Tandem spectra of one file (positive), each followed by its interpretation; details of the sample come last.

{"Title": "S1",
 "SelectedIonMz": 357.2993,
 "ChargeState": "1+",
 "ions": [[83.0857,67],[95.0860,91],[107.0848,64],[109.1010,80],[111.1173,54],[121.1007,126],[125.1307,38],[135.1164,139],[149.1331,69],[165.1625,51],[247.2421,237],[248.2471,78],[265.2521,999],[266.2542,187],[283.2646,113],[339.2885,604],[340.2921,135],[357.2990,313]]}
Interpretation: MG 18:1, C21H40O4, [M+H]+ (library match). Eluted at 9.4 min.
Peak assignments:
83.0857 C6H11+
95.0860 C7H11+
107.0848 C8H11+
109.1010 C8H13+
111.1173 C8H15+
121.1007 C9H13+
135.1164 C10H15+
165.1625 C12H21+
247.2421 C18H31+
265.2521 C18H33O+ loss of C3H8O3
339.2885 C21H39O3+ loss of H2O
357.2990 C21H41O4+ precursor

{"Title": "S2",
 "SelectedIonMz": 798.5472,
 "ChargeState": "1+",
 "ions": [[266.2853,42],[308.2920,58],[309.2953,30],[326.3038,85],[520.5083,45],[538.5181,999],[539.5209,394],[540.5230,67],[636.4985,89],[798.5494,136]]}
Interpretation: Likely formula C40H80NO12P ([M+H]+, ion C40H81NO12P+). Estimated probability 0.96. Eluted at 9.6 min.
Peak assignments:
326.3038 C20H40NO2+
520.5083 C34H66NO2+
538.5181 C34H68NO3+
798.5494 C40H81NO12P+ precursor

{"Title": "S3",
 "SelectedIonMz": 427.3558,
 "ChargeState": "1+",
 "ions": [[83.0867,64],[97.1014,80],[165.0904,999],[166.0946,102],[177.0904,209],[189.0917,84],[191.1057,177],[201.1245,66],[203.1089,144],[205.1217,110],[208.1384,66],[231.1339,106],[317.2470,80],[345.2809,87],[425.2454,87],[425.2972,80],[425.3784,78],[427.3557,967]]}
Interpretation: Likely formula C29H46O2 ([M+H]+, ion C29H47O2+). Likely class: Prenol lipids. Estimated probability 0.92. Eluted at 9.8 min.
Peak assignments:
97.1014 C7H13+
165.0904 C10H13O2+
177.0904 C11H13O2+
191.1057 C12H15O2+
205.1217 C13H17O2+
317.2470 C21H33O2+
427.3557 C29H47O2+ precursor
Candidates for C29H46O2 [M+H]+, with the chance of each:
0.33 CC(C)=CCCC(C)=CCCC(C)CCCC1(C)CCc2c(C)c(O)c(C)c(C)c2O1
0.10 C=CC(C(C)CCC=C(C)CCCC(C)C)C1(C)CCc2c(C)c(O)c(C)c(C)c2O1
0.09 Cc1c(C)c2c(c(C)c1O)CCC(C)(CCCC(C)CC=CC(C)C=CCC(C)C)O2
0.48 not listed

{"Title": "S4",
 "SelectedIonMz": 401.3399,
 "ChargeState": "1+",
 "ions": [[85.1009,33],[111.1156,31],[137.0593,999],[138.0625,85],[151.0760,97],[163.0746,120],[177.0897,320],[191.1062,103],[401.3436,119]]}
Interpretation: Ion formula C27H45O2+; adduct and structure open. Estimated probability 0.99. Eluted at 10.0 min.
Peak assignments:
137.0593 C8H9O2+
163.0746 C10H11O2+
177.0897 C11H13O2+
191.1062 C12H15O2+
401.3436 C27H45O2+ precursor
Candidates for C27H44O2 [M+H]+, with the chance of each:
0.30 CC(=CCCC1(C)CCc2cc(O)cc(C)c2O1)CCCC(C)CCCC(C)C
0.70 not listed

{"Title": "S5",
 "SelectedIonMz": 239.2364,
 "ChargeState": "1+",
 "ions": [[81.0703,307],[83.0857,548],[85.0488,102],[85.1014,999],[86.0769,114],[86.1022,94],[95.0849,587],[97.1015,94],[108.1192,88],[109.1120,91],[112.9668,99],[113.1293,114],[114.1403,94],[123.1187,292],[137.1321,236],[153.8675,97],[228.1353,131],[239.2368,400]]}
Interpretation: Ion formula C16H31O+; adduct and structure open. Possibly formed in the source. Estimated probability 0.98. Eluted at 10.0 min.
Peak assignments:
81.0703 C6H9+
83.0857 C6H11+
85.1014 C6H13+
95.0849 C7H11+
97.1015 C7H13+
137.1321 C10H17+
239.2368 C16H31O+ precursor

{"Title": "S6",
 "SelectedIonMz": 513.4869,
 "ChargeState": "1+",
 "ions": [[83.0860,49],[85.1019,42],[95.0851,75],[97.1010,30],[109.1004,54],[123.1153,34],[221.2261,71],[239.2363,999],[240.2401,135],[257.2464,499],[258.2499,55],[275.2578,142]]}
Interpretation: Ion formula C32H65O4+; adduct and structure open. Estimated probability 1.00. Eluted at 10.0 min.
Peak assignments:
83.0860 C6H11+
85.1019 C6H13+
95.0851 C7H11+
109.1004 C8H13+
221.2261 C16H29+
239.2363 C16H31O+
257.2464 C16H33O2+
275.2578 C16H35O3+

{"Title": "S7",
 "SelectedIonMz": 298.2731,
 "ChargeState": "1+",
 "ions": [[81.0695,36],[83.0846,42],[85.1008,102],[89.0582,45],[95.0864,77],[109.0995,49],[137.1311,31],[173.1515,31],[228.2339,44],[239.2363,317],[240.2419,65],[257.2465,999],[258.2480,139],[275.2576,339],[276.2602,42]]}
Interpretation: Ion formula C18H36NO2+; adduct and structure open. Estimated probability 0.95. Eluted at 10.0 min.
Peak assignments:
83.0846 C6H11+
85.1008 C6H13+
239.2363 C16H31O+ loss of C2H5NO
257.2465 C16H33O2+ loss of C2H3N

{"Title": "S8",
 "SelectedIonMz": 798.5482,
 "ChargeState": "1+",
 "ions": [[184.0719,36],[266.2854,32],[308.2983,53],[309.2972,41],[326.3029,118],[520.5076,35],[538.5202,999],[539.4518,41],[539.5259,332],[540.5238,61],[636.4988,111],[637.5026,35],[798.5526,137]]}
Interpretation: Ion formula C40H81NO12P+; adduct and structure open. Estimated probability 0.96. Eluted at 10.2 min.

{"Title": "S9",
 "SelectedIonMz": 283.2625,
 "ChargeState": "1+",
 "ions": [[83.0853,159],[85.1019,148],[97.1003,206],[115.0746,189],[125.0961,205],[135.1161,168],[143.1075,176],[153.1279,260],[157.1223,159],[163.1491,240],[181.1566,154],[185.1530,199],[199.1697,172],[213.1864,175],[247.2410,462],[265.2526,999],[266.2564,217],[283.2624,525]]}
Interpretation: Ion formula C18H35O2+; adduct and structure open. Estimated probability 1.00. Eluted at 10.3 min.
Peak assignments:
83.0853 C6H11+
85.1019 C6H13+
97.1003 C7H13+
115.0746 C6H11O2+
125.0961 C8H13O+
135.1161 C10H15+
153.1279 C10H17O+
157.1223 C9H17O2+
185.1530 C11H21O2+ loss of C7H14
247.2410 C18H31+ loss of 2 H2O
265.2526 C18H33O+ loss of H2O
283.2624 C18H35O2+ precursor

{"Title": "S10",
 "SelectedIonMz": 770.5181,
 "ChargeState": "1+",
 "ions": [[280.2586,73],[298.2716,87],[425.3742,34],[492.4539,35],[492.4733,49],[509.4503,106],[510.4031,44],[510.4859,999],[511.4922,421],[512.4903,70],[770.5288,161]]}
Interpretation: Likely formula C38H76NO12P ([M+H]+, ion C38H77NO12P+). Estimated probability 0.93. Eluted at 11.3 min.
Peak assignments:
510.4859 C32H64NO3+

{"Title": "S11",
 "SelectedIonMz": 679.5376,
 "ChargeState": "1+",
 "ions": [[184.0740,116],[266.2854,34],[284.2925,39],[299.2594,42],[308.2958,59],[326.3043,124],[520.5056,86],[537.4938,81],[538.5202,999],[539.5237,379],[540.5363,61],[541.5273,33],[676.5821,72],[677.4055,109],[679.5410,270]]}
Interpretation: Ion formula C36H76N2O7P+; adduct and structure open. Estimated probability 0.98. Eluted at 11.3 min.
Peak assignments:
326.3043 C20H40NO2+
520.5056 C34H66NO2+
679.5410 C36H76N2O7P+ precursor

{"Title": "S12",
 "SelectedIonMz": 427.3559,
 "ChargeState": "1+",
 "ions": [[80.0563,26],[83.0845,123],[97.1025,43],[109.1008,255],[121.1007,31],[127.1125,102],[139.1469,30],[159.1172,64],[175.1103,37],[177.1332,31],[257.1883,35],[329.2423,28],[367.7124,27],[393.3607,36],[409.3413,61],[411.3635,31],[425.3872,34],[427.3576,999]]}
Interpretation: Ion formula C29H47O2+; adduct and structure open. Estimated probability 0.94. Eluted at 11.4 min.
Peak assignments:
83.0845 C6H11+
109.1008 C8H13+
121.1007 C9H13+
139.1469 C10H19+
159.1172 C12H15+
175.1103 C12H15O+
257.1883 C18H25O+
427.3576 C29H47O2+ precursor
Candidates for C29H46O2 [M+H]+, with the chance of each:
0.10 CC(C)C(=O)CCC(C)C1CCC2(C)C3=C(CCC12C)C1(C)CCC(=O)C(C)C1CC3
0.09 CCC(C)=C(C)CCC(C)C1CCC2C3C(=O)C=C4CC(O)CCC4(C)C3CCC12C
0.06 CC(CC1CCCCC1)C1CCC2C3CCC45CC(CCC4(C)C3CCC12C)OC5=O
0.75 not listed

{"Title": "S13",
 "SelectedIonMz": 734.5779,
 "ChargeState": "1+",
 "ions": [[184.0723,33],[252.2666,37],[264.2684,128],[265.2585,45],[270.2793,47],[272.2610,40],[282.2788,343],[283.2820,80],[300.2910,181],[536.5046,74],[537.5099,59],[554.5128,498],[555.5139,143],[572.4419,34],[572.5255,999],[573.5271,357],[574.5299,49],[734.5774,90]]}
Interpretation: Likely formula C40H79NO10 ([M+H]+, ion C40H80NO10+). Estimated probability 0.99. Eluted at 11.6 min.
Peak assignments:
264.2684 C18H34N+
270.2793 C17H36NO+
282.2788 C18H36NO+
554.5128 C34H68NO4+
572.5255 C34H70NO5+
734.5774 C40H80NO10+ precursor

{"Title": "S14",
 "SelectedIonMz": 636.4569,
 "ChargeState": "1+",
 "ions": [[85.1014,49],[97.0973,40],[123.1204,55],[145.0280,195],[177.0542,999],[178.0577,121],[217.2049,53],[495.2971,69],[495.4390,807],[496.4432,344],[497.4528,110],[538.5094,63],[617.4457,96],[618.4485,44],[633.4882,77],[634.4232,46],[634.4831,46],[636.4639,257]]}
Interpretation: phosphatidylethanolamine; PE 28:0; C33H66NO8P; [M+H]+. Eluted at 11.6 min.
Peak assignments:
85.1014 C6H13+
145.0280 C9H5O2+
177.0542 C10H9O3+
495.4390 C31H59O4+
636.4639 C33H67NO8P+ precursor

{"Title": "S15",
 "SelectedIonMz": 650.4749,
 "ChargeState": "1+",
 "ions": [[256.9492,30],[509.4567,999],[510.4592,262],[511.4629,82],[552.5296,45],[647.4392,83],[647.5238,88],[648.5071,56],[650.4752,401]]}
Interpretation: [M+H]+ of PE 29:0, C34H68NO8P (rule-based lipid annotation). Eluted at 12.0 min.
Peak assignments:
509.4567 C32H61O4+
650.4752 C34H69NO8P+ precursor

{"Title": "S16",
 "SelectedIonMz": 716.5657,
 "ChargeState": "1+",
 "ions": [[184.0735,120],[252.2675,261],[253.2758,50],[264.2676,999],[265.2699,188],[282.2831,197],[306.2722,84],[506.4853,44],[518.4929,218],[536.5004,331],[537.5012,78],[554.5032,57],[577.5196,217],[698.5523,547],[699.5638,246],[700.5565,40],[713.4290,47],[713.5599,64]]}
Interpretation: Level 3: C40H77NO9 | [M+H]+ | HexCer 34:1;O3 or isomer. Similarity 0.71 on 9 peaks. Eluted at 12.1 min.
Peak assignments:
252.2675 C17H34N+
264.2676 C18H34N+
518.4929 C34H64NO2+
536.5004 C34H66NO3+

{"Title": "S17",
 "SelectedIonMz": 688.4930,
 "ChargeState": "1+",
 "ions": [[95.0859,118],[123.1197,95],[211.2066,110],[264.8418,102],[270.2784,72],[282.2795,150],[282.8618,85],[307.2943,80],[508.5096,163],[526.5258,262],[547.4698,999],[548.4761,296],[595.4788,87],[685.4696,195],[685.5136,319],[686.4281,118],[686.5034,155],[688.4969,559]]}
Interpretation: PE 32:2, C37H70NO8P, [M+H]+; phosphatidylethanolamine by its class-specific fragments. Eluted at 12.2 min.
Peak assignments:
95.0859 C7H11+
270.2784 C17H36NO+
547.4698 C35H63O4+
688.4969 C37H71NO8P+ precursor

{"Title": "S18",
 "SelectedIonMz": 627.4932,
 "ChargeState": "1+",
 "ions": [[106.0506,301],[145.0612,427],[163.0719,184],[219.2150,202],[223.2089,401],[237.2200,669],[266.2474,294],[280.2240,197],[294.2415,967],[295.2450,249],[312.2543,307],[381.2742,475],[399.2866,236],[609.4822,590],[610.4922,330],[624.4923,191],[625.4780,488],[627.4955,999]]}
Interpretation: Likely formula C35H66N2O7 ([M+H]+, ion C35H67N2O7+). Estimated probability 0.91. Eluted at 12.3 min.
Peak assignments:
145.0612 C5H9N2O3+
163.0719 C5H11N2O4+
237.2200 C16H29O+
266.2474 C17H32NO+
294.2415 C18H32NO2+
312.2543 C21H32N2+•
381.2742 C21H37N2O4+
609.4822 C35H65N2O6+ loss of H2O
610.4922 C35H66N2O6+•
627.4955 C35H67N2O7+ precursor
Candidates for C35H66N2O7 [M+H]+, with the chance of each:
0.08 NAGlySer 14:0/16:0, CCCCCCCCCCCCCC(=O)OC(CCCCCCCC)CCCCCCC(=O)NCC(=O)NC(CO)C(=O)O
0.04 CCCCCCCCCCCCCC(=O)OC(CCCCCCCCCCCCC)CC(=O)NCC(=O)NC(CO)C(=O)O (in silico)
0.04 CC(C)CCCCCCCCCCC(=O)OC(CCCCCCCCCCC(C)C)CC(=O)NCC(=O)NC(CO)C(=O)O (in silico)
0.84 not listed

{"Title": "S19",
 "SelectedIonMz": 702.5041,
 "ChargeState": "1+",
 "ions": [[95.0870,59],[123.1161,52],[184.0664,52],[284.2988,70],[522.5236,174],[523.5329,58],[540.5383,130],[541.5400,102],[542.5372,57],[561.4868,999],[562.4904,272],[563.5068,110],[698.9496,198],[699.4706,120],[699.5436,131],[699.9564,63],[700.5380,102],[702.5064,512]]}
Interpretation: Level 3: PE 33:2 | C38H72NO8P | [M+H]+. Sum composition; the individual chains are not resolved. Eluted at 12.6 min.
Peak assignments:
123.1161 C9H15+
522.5236 C34H68NO2+
561.4868 C36H65O4+
702.5064 C38H73NO8P+ precursor

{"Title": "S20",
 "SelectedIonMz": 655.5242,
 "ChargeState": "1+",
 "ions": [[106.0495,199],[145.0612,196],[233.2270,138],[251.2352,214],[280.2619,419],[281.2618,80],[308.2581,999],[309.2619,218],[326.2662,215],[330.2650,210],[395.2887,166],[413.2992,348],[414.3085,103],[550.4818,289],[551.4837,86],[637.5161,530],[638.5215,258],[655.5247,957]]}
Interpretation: Likely formula C37H70N2O7 ([M+H]+, ion C37H71N2O7+). Estimated probability 0.96. Eluted at 12.9 min.
Peak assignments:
106.0495 C3H8NO3+
145.0612 C5H9N2O3+
280.2619 C18H34NO+
308.2581 C19H34NO2+
330.2650 C21H34N2O+•
395.2887 C22H39N2O4+
413.2992 C22H41N2O5+
550.4818 C34H64NO4+
655.5247 C37H71N2O7+ precursor
Candidates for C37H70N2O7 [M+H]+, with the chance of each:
0.49 CC(C)CCCCCCCCCCCC(=O)OC(CCCCCCCCCCCC(C)C)CC(=O)NCC(=O)NC(CO)C(=O)O
0.05 NAGlySer 15:0/17:0, CCCCCCCCCCCCCCC(=O)OC(CCCCCCCC)CCCCCCCC(=O)NCC(=O)NC(CO)C(=O)O
0.46 not listed

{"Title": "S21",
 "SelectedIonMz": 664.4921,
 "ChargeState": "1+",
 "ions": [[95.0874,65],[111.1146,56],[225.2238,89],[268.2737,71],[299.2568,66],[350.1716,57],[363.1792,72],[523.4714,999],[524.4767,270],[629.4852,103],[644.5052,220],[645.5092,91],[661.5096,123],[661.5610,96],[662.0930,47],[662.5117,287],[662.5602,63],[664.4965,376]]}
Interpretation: [M+H]+ of PE 30:0, C35H70NO8P (rule-based lipid annotation). Eluted at 13.1 min.
Peak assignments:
299.2568 C18H35O3+
350.1716 C15H29NO6P+
523.4714 C33H63O4+
664.4965 C35H71NO8P+ precursor

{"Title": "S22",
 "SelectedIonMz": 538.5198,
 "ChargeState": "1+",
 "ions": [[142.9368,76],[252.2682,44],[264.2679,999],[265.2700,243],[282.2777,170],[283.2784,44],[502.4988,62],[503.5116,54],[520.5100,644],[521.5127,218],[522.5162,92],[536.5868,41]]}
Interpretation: [M+H]+ of Cer 18:1;O2/16:0, C34H67NO3 (rule-based lipid annotation). Eluted at 13.6 min.
Peak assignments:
252.2682 C17H34N+
264.2679 C18H34N+
282.2777 C18H36NO+
502.4988 C34H64NO+ loss of 2 H2O

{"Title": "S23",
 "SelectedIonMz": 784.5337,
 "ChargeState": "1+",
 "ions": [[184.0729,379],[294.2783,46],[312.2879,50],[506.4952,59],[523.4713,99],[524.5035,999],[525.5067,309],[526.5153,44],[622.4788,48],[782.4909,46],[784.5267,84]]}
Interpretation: Likely formula C39H78NO12P ([M+H]+, ion C39H79NO12P+). Estimated probability 0.95. Eluted at 14.6 min.
Peak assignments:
184.0729 C5H15NO4P+
294.2783 C19H36NO+
312.2879 C19H38NO2+
523.4713 C33H63O4+
524.5035 C33H66NO3+
622.4788 C33H69NO7P+
784.5267 C39H79NO12P+ precursor

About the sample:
Organism: Mus musculus
MS platform: Bruker impact HD (Q-TOF)
Sample metadata: time: embryonic day 17.5; material: feces
Title: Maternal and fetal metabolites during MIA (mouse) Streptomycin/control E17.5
Tags: microbiome, fetomaternal, pregnancy, antibiotics
Accession: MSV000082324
